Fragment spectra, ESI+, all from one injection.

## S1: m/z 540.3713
504.3506	52	C33H46NO3+
339.2709	37	C24H35O+
321.2592	38	C24H33+
229.1573	19
215.1794	21	C16H23+
201.1667	14
166.0865	100	C9H12NO2+
161.1349	15
159.1165	13	C12H15+
120.0811	43	C8H10N+
Call: Level 2: Phe-DCA | C33H49NO5 | [M+H]+ | CC(CCC(=O)NC(Cc1ccccc1)C(=O)O)C1CCC2C3CCC4CC(O)CCC4(C)C3CC(O)C12C Alternative with the same formula: Phe-HDCA (CC(CCC(=O)NC(Cc1ccccc1)C(=O)O)C1CCC2C3CC(O)C4CC(O)CCC4(C)C3CCC12C). Retention 8.8 min.

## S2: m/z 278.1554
237.1494	15
236.1451	60	C17H18N+
235.1364	61	C17H17N+•
234.1284	41	C17H16N+
221.1187	22
220.1135	100	C16H14N+
219.1089	16
204.0932	18	C16H12+•
203.0874	9	C16H11+
149.0228	11
Call: Ion C19H20NO+, likely [M+H]+ of C19H19NO; structure open. Retention 8.9 min.

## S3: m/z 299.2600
175.1485	46
163.1467	54
161.1326	50	C12H17+
147.1175	79	C11H15+
133.1015	100	C10H13+
121.1011	46	C9H13+
119.0874	70
109.1006	54	C8H13+
105.0681	55
95.0861	52	C7H11+
Call: Composition C18H35O3+; not identified further. Retention 9.6 min.

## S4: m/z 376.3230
376.3284	14
346.9682	10
335.1646	11
233.0200	11
144.0741	11
140.1006	11
138.0900	16
122.0677	11
121.0657	100	C8H9O+
103.0555	10	C8H7+
Call: Composition C24H42NO2+; not identified further. Retention 11.9 min.

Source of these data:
Organisms in the study include: Homo sapiens, Rattus norvegicus
Acquired on: maXis
Preparation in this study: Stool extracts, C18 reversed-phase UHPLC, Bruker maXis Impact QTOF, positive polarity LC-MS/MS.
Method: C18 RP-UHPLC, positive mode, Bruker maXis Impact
Material: stool
Data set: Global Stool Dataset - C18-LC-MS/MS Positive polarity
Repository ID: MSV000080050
